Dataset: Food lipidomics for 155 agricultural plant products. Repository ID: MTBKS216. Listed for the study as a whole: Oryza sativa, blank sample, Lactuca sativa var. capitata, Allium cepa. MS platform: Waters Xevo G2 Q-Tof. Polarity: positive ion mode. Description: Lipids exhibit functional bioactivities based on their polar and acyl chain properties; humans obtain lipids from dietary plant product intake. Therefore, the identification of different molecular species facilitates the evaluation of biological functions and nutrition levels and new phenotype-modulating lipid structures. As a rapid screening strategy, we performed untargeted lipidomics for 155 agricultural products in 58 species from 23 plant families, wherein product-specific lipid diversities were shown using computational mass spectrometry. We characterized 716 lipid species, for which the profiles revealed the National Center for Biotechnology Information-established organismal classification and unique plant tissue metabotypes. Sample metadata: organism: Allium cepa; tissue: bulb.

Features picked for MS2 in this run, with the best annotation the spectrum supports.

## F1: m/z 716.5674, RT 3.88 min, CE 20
149.1323 7 C11H17+
264.2723 13
272.2563 6 C16H34NO2+
282.2762 14
282.2910 6
308.2941 39 C20H38NO+
518.4913 6 C34H64NO2+
536.5061 100 C34H66NO3+
537.4877 19 C34H65O4+
537.5143 33
538.5093 5
554.5115 50 C34H68NO4+
555.5117 19 C38H67O2+
What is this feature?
C40H78NO9+; most likely C40H77NO9 as [M+H]+. No structure assigned. Confidence 0.96.

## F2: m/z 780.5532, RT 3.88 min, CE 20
184.0612 21 C8H10NO4+
184.0737 100 C5H15NO4P+
185.0794 7
780.5510 23 C44H79NO8P+ precursor
Which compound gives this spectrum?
phosphatidylcholine; PC 36:5; C44H78NO8P; [M+H]+.

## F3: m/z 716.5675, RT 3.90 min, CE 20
252.2675 4 C17H34N+
264.2685 20 C18H34N+
265.2692 4
272.2537 10
282.2779 15 C18H36NO+
308.2911 19
308.3039 6
492.4959 4
518.4925 11 C34H64NO2+
536.5060 100 C34H66NO3+
537.5120 35
554.5129 45 C34H68NO4+
555.5099 19 C38H67O2+
Best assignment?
C40H78NO9+; most likely C40H77NO9 as [M+H]+. No structure assigned. Class: Sphingolipids. Confidence 0.97.

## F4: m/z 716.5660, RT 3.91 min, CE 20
252.2670 9 C17H34N+
264.2454 4
264.2697 36 C18H34N+
265.2708 7
282.2798 15 C18H36NO+
308.2905 14
518.4968 10 C34H64NO2+
519.4944 6 C38H63+
536.5002 100 C34H66NO3+
537.4551 6 C33H61O5+
537.4895 17 C34H65O4+
537.5071 36 C38H65O+
538.4956 4
554.5130 50 C34H68NO4+
555.5180 14
Identity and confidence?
The ion is C40H78NO9+. Confidence 0.99.

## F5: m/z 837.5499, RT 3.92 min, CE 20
265.2578 6
577.5209 100 C37H69O4+
578.5295 37
579.5364 5 C37H71O4+
Which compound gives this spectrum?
C43H82O13P+; most likely C43H81O13P as [M+H]+. No structure assigned. Class: Glycerophospholipids. Confidence 0.97.

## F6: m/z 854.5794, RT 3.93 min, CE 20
577.5192 100 C37H69O4+
578.5201 33
578.5461 11
579.5422 6
Annotation?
C43H85NO13P+; most likely C43H81O13P as [M+NH4]+. No structure assigned. Confidence 0.98.

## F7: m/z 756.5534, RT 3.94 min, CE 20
184.0725 100 C5H15NO4P+
185.0800 4 C9H13O4+
756.5517 14 C42H79NO8P+ precursor
Identity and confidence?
PC 34:3, C42H78NO8P, [M+H]+; phosphatidylcholine by its class-specific fragments.

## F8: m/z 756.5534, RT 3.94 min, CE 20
184.0736 100 C5H15NO4P+
756.5516 17 C42H79NO8P+ precursor
What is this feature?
PC 34:3, C42H78NO8P, [M+H]+; phosphatidylcholine by its class-specific fragments. Sum composition; the individual chains are not resolved.

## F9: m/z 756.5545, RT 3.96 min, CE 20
184.0721 100 C5H15NO4P+
185.0753 5
617.5250 6 C36H74O5P+
756.5573 12 C42H79NO8P+ precursor
Annotation?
phosphatidylcholine; PC 34:3; C42H78NO8P; [M+H]+. Only the total of carbons and double bonds is known.

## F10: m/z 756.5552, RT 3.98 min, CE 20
184.0728 100 C5H15NO4P+
185.0733 6
756.5489 31 C42H79NO8P+ precursor
What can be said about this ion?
Fragments are those of a phosphatidylcholine. Mass fits PC 34:3, C42H78NO8P, as [M+H]+. Only the total of carbons and double bonds is known.

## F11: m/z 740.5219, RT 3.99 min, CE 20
599.5020 100 C39H67O4+
600.5057 39
601.5082 10
Best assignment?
[M+H]+ of PE 36:4, C41H74NO8P (rule-based lipid annotation). Only the total of carbons and double bonds is known.

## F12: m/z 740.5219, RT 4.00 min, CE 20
337.2756 4 C21H37O3+
599.5028 100 C39H67O4+
600.5073 44
601.5049 9
Annotation?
phosphatidylethanolamine; PE 36:4; C41H74NO8P; [M+H]+. Only the total of carbons and double bonds is known.

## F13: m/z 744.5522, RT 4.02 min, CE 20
184.0747 100
185.0810 4
601.5131 5
602.5133 4 C38H68NO4+
744.5460 10 C41H79NO8P+ precursor
Best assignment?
The ion is C41H79NO8P+. Confidence 0.99.

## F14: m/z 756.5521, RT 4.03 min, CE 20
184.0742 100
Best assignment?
Level 3: PC 34:3 | C42H78NO8P | [M+H]+.

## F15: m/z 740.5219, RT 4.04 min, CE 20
599.5031 100 C39H67O4+
600.5077 50 C35H71NO4P+
601.5073 8
740.5120 6
Annotation?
phosphatidylethanolamine; PE 36:4; C41H74NO8P; [M+H]+. Sum composition; the individual chains are not resolved.

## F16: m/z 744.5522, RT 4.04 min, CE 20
184.0722 100 C5H15NO4P+
744.5593 18 C41H79NO8P+ precursor
Identity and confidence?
The ion is C41H79NO8P+. Confidence 1.00.

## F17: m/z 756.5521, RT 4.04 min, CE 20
184.0734 100 C5H15NO4P+
337.2681 5
756.5580 12 C42H79NO8P+ precursor
Identity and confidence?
[M+H]+ of PC 34:3, C42H78NO8P (rule-based lipid annotation).

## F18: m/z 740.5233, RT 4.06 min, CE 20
123.1153 5
263.2393 7
599.4996 100 C39H67O4+
600.5075 45 C35H71NO4P+
601.5245 5
Which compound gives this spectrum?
PE 36:4, C41H74NO8P, [M+H]+; phosphatidylethanolamine by its class-specific fragments. Sum composition; the individual chains are not resolved.
